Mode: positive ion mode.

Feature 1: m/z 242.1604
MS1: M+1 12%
183.1121/1.00 (C9H15N2O2+ (CH5N3 lost))|128.0813/0.66 (C5H10N3O+ (C5H10N2O lost))
70.0648/0.25 (C4H8N+ (C6H12N4O2 lost))|86.0596/0.23 (C4H8NO+ (C6H12N4O lost))
242.1603/0.22 (C10H20N5O2+ (precursor))|138.0908/0.13 (C8H12NO+ (C2H8N4O lost))
113.0704/0.08 (C5H9N2O+ (C5H11N3O lost))|129.1017/0.07 (C6H13N2O+ (C4H7N3O lost))
86.0960/0.05 (C5H12N+ (C5H8N4O2 lost))|86.0572/0.03
70.0223/0.03|86.1055/0.03
111.0547/0.03
What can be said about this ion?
Ion C10H20N5O2+, likely [M+H]+ of C10H19N5O2; structure open. Likely class: Carboxylic acids and derivatives. (p = 0.96). RT = 500 s CE 35.
Ranked candidates for C10H19N5O2 [M+H]+: NC(=O)C1CCCN1C(=O)CCCN=C(N)N (in silico) (0.15); NC(N)=NCCCC(=O)NC(=O)C1CCCN1 (in silico) (0.04); NC(N)=NCCCC(=O)NC1CCCNC1=O (in silico) (0.03); not listed (0.78)

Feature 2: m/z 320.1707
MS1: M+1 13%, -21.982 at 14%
320.1706/1.00 (C15H22N5O3+ (precursor))|261.1224/0.81 (C14H17N2O3+ (CH5N3 lost))
233.1277/0.31 (C13H17N2O2+ (C2H5N3O lost))|98.0596/0.18 (C5H8NO+)
216.1011/0.15 (C13H14NO2+ (C2H8N4O lost))|303.1448/0.12
136.0750/0.09 (C8H10NO+ (C7H12N4O2 lost))|107.0487/0.07 (C7H7O+)
144.8798/0.07|208.8911/0.07
171.8936/0.06|198.8009/0.06
189.1040/0.06|135.0654/0.06 (C6H7N4+ (C9H15NO3 lost))
Which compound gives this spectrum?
Ion C15H22N5O3+, likely [M+H]+ of C15H21N5O3; structure open. (p = 0.98). RT = 523 s CE 35.
Ranked candidates for C15H21N5O3 [M+H]+: N=C(N)NCCCC1NC(=O)C(Cc2ccc(O)cc2)NC1=O (0.45); not listed (0.55)

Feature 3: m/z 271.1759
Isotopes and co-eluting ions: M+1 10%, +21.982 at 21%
70.0648/1.00 (C4H8N+)|127.0861/0.77 (C6H11N2O+ (C6H12N2O2 lost))
155.0809/0.71 (C7H11N2O2+ (C5H12N2O lost))|129.1017/0.32 (C6H13N2O+ (C6H10N2O2 lost))
143.1172/0.26 (C7H15N2O+ (C5H8N2O2 lost))|72.0804/0.20 (C4H10N+ (C8H13N3O3 lost))
254.1483/0.10 (C12H20N3O3+ (NH3 lost))|271.1761/0.06 (C12H23N4O3+ (precursor))
Best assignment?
Ion C12H23N4O3+, likely [M+H]+ of C12H22N4O3; structure open. (p = 0.88). RT = 505 s CE 35.
Ranked candidates for C12H22N4O3 [M+H]+: CC(C)C(NC(=O)CNC(=O)C1CCCN1)C(N)=O (in silico) (0.09); CC(C)C(NC(=O)C1CCCN1C(=O)CN)C(N)=O (in silico) (0.06); not listed (0.85)

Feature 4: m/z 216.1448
70.0648/1.00 (C4H8N+ (C4H10N4O2 lost))|157.0966/0.81 (C7H13N2O2+ (CH5N3 lost))
71.0487/0.78 (C4H7O+ (C4H11N5O lost))|112.0752/0.64 (C6H10NO+ (C2H8N4O lost))
171.1234/0.62 (C7H15N4O+ (CH3NO lost))|216.1450/0.60 (C8H18N5O2+ (precursor))
129.1017/0.56 (C6H13N2O+ (C2H5N3O lost))|86.0596/0.32 (C4H8NO+ (C4H10N4O lost))
115.0862/0.23 (C5H11N2O+ (C3H7N3O lost))|185.1025/0.23 (C7H13N4O2+ (CH5N lost))
70.0670/0.20|98.0596/0.17 (C5H8NO+ (C3H10N4O lost))
143.0808/0.16 (C6H11N2O2+ (C2H7N3 lost))|112.0866/0.12 (C5H10N3+ (C3H8N2O2 lost))
77.9297/0.11|53.9325/0.11
115.1496/0.10
Which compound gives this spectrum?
Ion C8H18N5O2+, likely [M+H]+ of C8H17N5O2; structure open. (p = 0.99). RT = 504 s CE 35.
Ranked candidates for C8H17N5O2 [M+H]+: CNC(=O)C(CCCNC(=N)N)NC=O (in silico) (0.12); 2-acetamido-5-(diaminomethylideneamino)pentanamide, CC(=O)NC(CCCN=C(N)N)C(N)=O (0.11); not listed (0.77)

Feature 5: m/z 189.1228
86.0960/1.00 (C5H12N+ (C3H5NO3 lost))|132.1014/0.34 (C6H14NO2+ (C2H3NO lost))
143.1174/0.14 (C7H15N2O+ (CH2O2 lost))|120.9643/0.06
121.9723/0.05|157.7997/0.04
78.9857/0.03|109.1476/0.03
What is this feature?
Ion C8H17N2O3+, likely [M+H]+ of C8H16N2O3; structure open. (p = 0.96). RT = 519 s CE 35.
Ranked candidates for C8H16N2O3 [M+H]+: Gly-Ile, CCC(C)C(NC(=O)CN)C(=O)O (0.15); Gly-Leu, CC(C)CC(NC(=O)CN)C(=O)O (0.12); not listed (0.73)

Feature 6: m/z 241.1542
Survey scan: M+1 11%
241.1537/1.00 (C12H21N2O3+ (precursor))|58.0647/0.16 (C3H8N+ (C9H13NO3 lost))
84.0803/0.07 (C5H10N+ (C7H11NO3 lost))|196.0961/0.05 (C10H14NO3+ (C2H7N lost))
128.1064/0.03 (C7H14NO+ (C5H7NO2 lost))|58.0664/0.03
70.0647/0.01 (C4H8N+ (C8H13NO3 lost))|91.0693/0.01
86.9734/0.01
Annotation?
Ion formula C12H21N2O3+; adduct and structure open. (p = 1.00). RT = 523 s CE 35.
Ranked candidates: N,N-dimethyl-prolyl-proline, C[N+]1(C)CCCC1C(=O)N1CCCC1C(=O)O as [M]+ (0.30); CN(C)CCC=CC(=O)N1CCCC1C(=O)O as [M+H]+ (in silico) (0.03); not listed (0.67)

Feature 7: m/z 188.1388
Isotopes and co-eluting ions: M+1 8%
86.0960/1.00 (C5H12N+ (C3H6N2O2 lost))|84.0803/0.78 (C5H10N+ (C3H8N2O2 lost))
188.1387/0.39 (C8H18N3O2+ (precursor))|143.1173/0.36 (C7H15N2O+ (CH3NO lost))
170.1283/0.17 (C8H16N3O+ (H2O lost))|160.1435/0.17 (C7H18N3O+ (CO lost))
69.0696/0.17 (C5H9+ (C3H9N3O2 lost))|85.0645/0.12 (C5H9O+ (C3H9N3O lost))
169.0676/0.11|65.9773/0.10
56.0137/0.10 (C2H2NO+ (C6H16N2O lost))|74.9734/0.09
Which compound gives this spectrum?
Ion C8H18N3O2+, likely [M+H]+ of C8H17N3O2; structure open. (p = 0.88). RT = 525 s CE 35.
Ranked candidates for C8H17N3O2 [M+H]+: NCCCCCNC(=O)CNC=O (in silico) (0.08); 2-amino-N-(5-formamidopentyl)acetamide, NCC(=O)NCCCCCNC=O (0.07); not listed (0.85)

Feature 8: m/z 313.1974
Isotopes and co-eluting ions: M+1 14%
313.1974/1.00 (C13H25N6O3+ (precursor))|98.0595/0.30 (C5H8NO+)
70.0648/0.29 (C4H8N+)|129.1017/0.18 (C6H13N2O+ (C7H12N4O2 lost))
185.1023/0.12 (C7H13N4O2+ (C6H12N2O lost))|143.0808/0.10 (C6H11N2O2+ (C7H14N4O lost))
254.1486/0.10 (C12H20N3O3+ (CH5N3 lost))|278.1599/0.10 (C13H20N5O2+ (H2O + NH3 lost))
295.1870/0.10 (C13H23N6O2+ (H2O lost))|115.0861/0.10 (C5H11N2O+ (C8H14N4O2 lost))
72.0804/0.09 (C4H10N+)|112.0865/0.09 (C5H10N3+)
139.0860/0.08 (C7H11N2O+ (C6H14N4O2 lost))|126.0544/0.07 (C6H8NO2+ (C7H17N5O lost))
236.1380/0.07 (C12H18N3O2+ (CH7N3O lost))|95.0600/0.06 (C5H7N2+)
71.0489/0.06 (C4H7O+)|282.1559/0.05
154.0969/0.05 (C7H12N3O+ (C6H13N3O2 lost))|242.1234/0.05 (C9H16N5O3+ (C4H9N lost))
171.1231/0.04 (C7H15N4O+ (C6H10N2O2 lost))|84.9292/0.04
286.1432/0.04|217.9509/0.04
116.1518/0.04|96.9639/0.03
59.9074/0.03
Annotation?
Ion C13H25N6O3+, likely [M+H]+ of C13H24N6O3; structure open. (p = 0.72). RT = 496 s CE 35.

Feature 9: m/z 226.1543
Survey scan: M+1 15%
209.1278/1.00 (C11H17N2O2+ (NH3 lost))|125.0704/0.63 (C6H9N2O+ (C5H11NO lost))
226.1543/0.41 (C11H20N3O2+ (precursor))|70.0648/0.36 (C4H8N+ (C7H12N2O2 lost))
84.0803/0.16 (C5H10N+ (C6H10N2O2 lost))|154.0731/0.15 (C7H10N2O2+•)
181.1329/0.10 (C10H17N2O+ (CH3NO lost))|117.9792/0.06
112.0753/0.05 (C6H10NO+ (C5H10N2O lost))|153.0648/0.04 (C7H9N2O2+ (C4H11N lost))
116.9717/0.04|195.0265/0.04
82.9852/0.04|120.0969/0.03
98.0595/0.03
Best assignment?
Ion C11H20N3O2+, likely [M+H]+ of C11H19N3O2; structure open. (p = 0.83). RT = 506 s CE 35.
Ranked candidates for C11H19N3O2 [M+H]+: NCCCCC1NC(=O)C2CCCN2C1=O (0.30); not listed (0.70)

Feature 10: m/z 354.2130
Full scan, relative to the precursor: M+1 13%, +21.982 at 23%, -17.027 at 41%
129.1017/1.00 (C6H13N2O+)|127.0860/0.51 (C6H11N2O+)
70.0647/0.50 (C4H8N+)|155.0808/0.27 (C7H11N2O2+ (C9H17N3O2 lost))
354.2130/0.16 (C16H28N5O4+ (precursor))|283.1389/0.12 (C12H19N4O4+ (C4H9N lost))
72.0804/0.12 (C4H10N+)|226.1177/0.10 (C10H16N3O3+ (C6H12N2O lost))
297.1916/0.08|208.1077/0.07 (C10H14N3O2+ (C6H14N2O2 lost))
87.0436/0.06 (C4H7O2+)|151.8448/0.05
69.8865/0.04|118.8985/0.04
188.9754/0.04
What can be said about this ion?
Ion C16H28N5O4+, likely [M+H]+ of C16H27N5O4; structure open. (p = 0.94). RT = 508 s CE 35.
Ranked candidates for C16H27N5O4 [M+H]+: CC(NC(=O)C1CCCN1C(=O)CN)C(=O)NCC(=O)N1CCCC1 (in silico) (0.09); CNC(=O)C1CCCN1C(=O)C(C)NC(=O)C1CCCN1C(=O)CN (in silico) (0.03); not listed (0.88)

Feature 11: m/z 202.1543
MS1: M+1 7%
144.1013/1.00 (C7H14NO2+ (C2H6N2 lost))|58.0648/0.04
84.0803/0.04
Identity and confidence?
Ion formula C9H20N3O2+; adduct and structure open. (p = 0.97). RT = 500 s CE 35.

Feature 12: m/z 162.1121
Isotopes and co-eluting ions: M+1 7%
162.1119/1.00 (C7H16NO3+ (precursor))|103.0385/0.51 (C4H7O3+ (C3H9N lost))
60.0804/0.46 (C3H10N+ (C4H6O3 lost))|85.0280/0.30 (C4H5O2+ (C3H11NO lost))
102.0909/0.24 (C5H12NO+ (C2H4O2 lost))|57.0332/0.07 (C3H5O+ (C4H11NO2 lost))
58.0648/0.04 (C3H8N+ (C4H8O3 lost))|59.0726/0.04
Best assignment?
Ion formula C7H16NO3+; adduct and structure open. (p = 1.00). RT = 518 s CE 35.

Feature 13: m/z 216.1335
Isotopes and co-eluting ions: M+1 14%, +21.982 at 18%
86.0596/1.00 (C4H8NO+ (C5H10N2O2 lost))|68.0491/0.23 (C4H6N+ (C5H12N2O3 lost))
103.0861/0.16 (C4H11N2O+ (C5H7NO2 lost))|143.0811/0.12 (C6H11N2O2+ (C3H7NO lost))
171.0758/0.08 (C7H11N2O3+ (C2H7N lost))|216.1336/0.08 (C9H18N3O3+ (precursor))
58.0648/0.04|106.0157/0.03
What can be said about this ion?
Ion C9H18N3O3+, likely [M+H]+ of C9H17N3O3; structure open. (p = 1.00). RT = 499 s CE 35.
Ranked candidates for C9H17N3O3 [M+H]+: CCNC(=O)CNC(=O)C1CC(O)CN1 (0.43); CN(C)C(=O)CNC(=O)C1CC(O)CN1 (0.36); not listed (0.21)

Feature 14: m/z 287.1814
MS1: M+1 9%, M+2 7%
287.1818/1.00 (C11H23N6O3+ (precursor))|72.0804/0.39 (C4H10N+)
114.1020/0.36 (C5H12N3+ (C6H11N3O3 lost))|252.1446/0.23 (C11H18N5O2+ (H2O + NH3 lost))
139.0495/0.16 (C6H7N2O2+ (C5H16N4O lost))|86.0597/0.14 (C4H8NO+)
129.1015/0.12 (C6H13N2O+ (C5H10N4O2 lost))|203.7935/0.12
105.9296/0.10
What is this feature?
Ion formula C11H23N6O3+; adduct and structure open. This ion alone may not settle the call. (p = 0.92). RT = 516 s CE 35.

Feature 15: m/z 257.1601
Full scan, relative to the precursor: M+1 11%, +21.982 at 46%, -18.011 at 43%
70.0648/1.00 (C4H8N+ (C7H13N3O3 lost))|127.0861/0.60 (C6H11N2O+ (C5H10N2O2 lost))
155.0809/0.37 (C7H11N2O2+ (C4H10N2O lost))|129.1017/0.15 (C6H13N2O+ (C5H8N2O2 lost))
153.0652/0.11 (C7H9N2O2+ (C4H12N2O lost))|84.0803/0.11 (C5H10N+ (C6H11N3O3 lost))
226.1180/0.10 (C10H16N3O3+ (CH5N lost))|198.0869/0.08 (C8H12N3O3+ (C3H9N lost))
125.0705/0.07 (C6H9N2O+ (C5H12N2O2 lost))|103.0861/0.06 (C4H11N2O+ (C7H10N2O2 lost))
200.1388/0.06 (C9H18N3O2+ (C2H3NO lost))|141.1020/0.04 (C7H13N2O+ (C4H8N2O2 lost))
240.1083/0.03|203.2442/0.03
169.0959/0.03|226.8395/0.03
140.8168/0.03|188.0112/0.03
108.8636/0.03
Identity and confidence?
Ion C11H21N4O3+, likely [M+H]+ of C11H20N4O3; structure open. (p = 0.97). RT = 526 s CE 35.
Ranked candidates for C11H20N4O3 [M+H]+: CNC(=O)C(C)NC(=O)C1CCCN1C(=O)CN (in silico) (0.10); not listed (0.90)

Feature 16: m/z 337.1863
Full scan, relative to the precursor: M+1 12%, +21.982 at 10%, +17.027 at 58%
70.0647/1.00 (C4H8N+)|337.1857/0.83 (C16H25N4O4+ (precursor))
240.1334/0.73 (C11H18N3O3+ (C5H7NO lost))|268.1285/0.45 (C12H18N3O4+ (C4H7N lost))
127.0861/0.37 (C6H11N2O+)|86.0596/0.37 (C4H8NO+)
171.0757/0.26 (C7H11N2O3+ (C9H14N2O lost))|143.0811/0.15 (C6H11N2O2+ (C10H14N2O2 lost))
211.1074/0.14 (C10H15N2O3+ (C6H10N2O lost))|309.9368/0.13
298.7732/0.13|142.0492/0.12 (C6H8NO3+ (C10H17N3O lost))
117.1393/0.11|225.8447/0.11
114.0544/0.11 (C5H8NO2+)|206.1092/0.09
255.1990/0.09
Annotation?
Ion C16H25N4O4+, likely [M+H]+ of C16H24N4O4; structure open. (p = 0.96). RT = 512 s CE 35.

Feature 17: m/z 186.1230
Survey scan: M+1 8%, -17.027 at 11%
70.0647/1.00 (C4H8N+ (C4H8N2O2 lost))|141.1016/0.15 (C7H13N2O+ (CH3NO lost))
169.0965/0.06 (C8H13N2O2+ (NH3 lost))|186.1231/0.03 (C8H16N3O2+ (precursor))
Which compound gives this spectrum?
Ion C8H16N3O2+, likely [M+H]+ of C8H15N3O2; structure open. (p = 0.99). RT = 498 s CE 35.
Ranked candidates for C8H15N3O2 [M+H]+: N-[(2S)-1-amino-1-oxopropan-2-yl]pyrrolidine-2-carboxamide, CC(NC(=O)C1CCCN1)C(N)=O (0.32); not listed (0.68)

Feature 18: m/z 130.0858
84.0804/1.00 (C5H10N+ (CH2O2 lost))|88.1116/0.20
130.0857/0.14 (C6H12NO2+ (precursor))|57.0695/0.08 (C4H9+ (C2H3NO2 lost))
82.0648/0.05 (C5H8N+ (CH4O2 lost))|74.0961/0.03
70.0648/0.03
Which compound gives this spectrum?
Ion C6H12NO2+, likely [M+H]+ of C6H11NO2; structure open. (p = 0.97). RT = 507 s CE 35.
Ranked candidates for C6H11NO2 [M+H]+: N-Methyl-L-proline, CN1CCCC1C(=O)O (0.31); Pipecolic acid, O=C(O)C1CCCCN1 (0.03); not listed (0.66)

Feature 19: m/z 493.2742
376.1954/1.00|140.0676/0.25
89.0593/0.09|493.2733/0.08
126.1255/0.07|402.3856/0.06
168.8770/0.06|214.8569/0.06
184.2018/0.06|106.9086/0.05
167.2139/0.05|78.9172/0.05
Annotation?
No annotation. RT = 508 s CE 35.

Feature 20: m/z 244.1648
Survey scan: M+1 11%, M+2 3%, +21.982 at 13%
131.0810/1.00 (C5H11N2O2+ (C6H11NO lost))|86.0596/0.70 (C4H8NO+ (C7H14N2O2 lost))
86.0960/0.23 (C5H12N+ (C6H10N2O3 lost))|145.0968/0.08 (C6H13N2O2+ (C5H9NO lost))
68.0491/0.06 (C4H6N+ (C7H16N2O3 lost))|244.1650/0.05 (C11H22N3O3+ (precursor))
199.1433/0.04 (C10H19N2O2+ (CH3NO lost))|114.0544/0.04 (C5H8NO2+ (C6H14N2O lost))
68.0440/0.04|212.0299/0.04
180.7969/0.03|59.9734/0.03
Annotation?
Ion C11H22N3O3+, likely [M+H]+ of C11H21N3O3; structure open. Likely class: Carboxylic acids and derivatives. (p = 0.97). RT = 512 s CE 35.
Ranked candidates for C11H21N3O3 [M+H]+: CCC(C)C(N)C(=O)N1CC(O)CC1C(N)=O (0.07); CC(C)CC(N)C(=O)N1CC(O)CC1C(N)=O (in silico) (0.03); not listed (0.90)

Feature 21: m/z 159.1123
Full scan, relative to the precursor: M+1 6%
88.0753/1.00 (C4H10NO+ (C3H5NO lost))|70.0648/0.33 (C4H8N+ (C3H7NO2 lost))
159.1121/0.24 (C7H15N2O2+ (precursor))|90.9765/0.11
111.0893/0.08
Annotation?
Ion C7H15N2O2+, likely [M+H]+ of C7H14N2O2; structure open. (p = 0.92). RT = 522 s CE 35.

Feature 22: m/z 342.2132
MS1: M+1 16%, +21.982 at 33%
70.0647/1.00 (C4H8N+)|155.0809/0.52 (C7H11N2O2+ (C8H17N3O2 lost))
127.0861/0.51 (C6H11N2O+)|186.1230/0.38 (C8H16N3O2+ (C7H12N2O2 lost))
141.1017/0.18 (C7H13N2O+)|226.1179/0.16 (C10H16N3O3+ (C5H12N2O lost))
243.1444/0.14 (C10H19N4O3+ (C5H9NO lost))|72.0804/0.14 (C4H10N+)
169.0967/0.12 (C8H13N2O2+ (C7H15N3O2 lost))|325.1857/0.10 (C15H25N4O4+ (NH3 lost))
297.1914/0.09 (C14H25N4O3+ (CH3NO lost))|254.1492/0.08 (C12H20N3O3+ (C3H8N2O lost))
87.0435/0.06 (C4H7O2+)|172.1073/0.06 (C7H14N3O2+ (C8H14N2O2 lost))
207.0975/0.05|115.0857/0.05 (C5H11N2O+)
268.1648/0.05 (C13H22N3O3+ (C2H6N2O lost))|67.0741/0.05
339.7444/0.05|275.0983/0.05
Identity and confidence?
Ion C15H28N5O4+, likely [M+H]+ of C15H27N5O4; structure open. (p = 0.99). RT = 518 s CE 35.

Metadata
Organism: Homo sapiens
Instrument: Obitrap ID-X Tribrid
Study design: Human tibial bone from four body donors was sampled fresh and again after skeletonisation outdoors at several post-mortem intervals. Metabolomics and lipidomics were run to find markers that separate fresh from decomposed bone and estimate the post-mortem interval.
Time: 834 days post-mortem
Decomposition stage: Skeletonised
Material: tibial bone
Clinical group: deceased body donor
Method: HILIC, positive ESI, metabolomics
Study: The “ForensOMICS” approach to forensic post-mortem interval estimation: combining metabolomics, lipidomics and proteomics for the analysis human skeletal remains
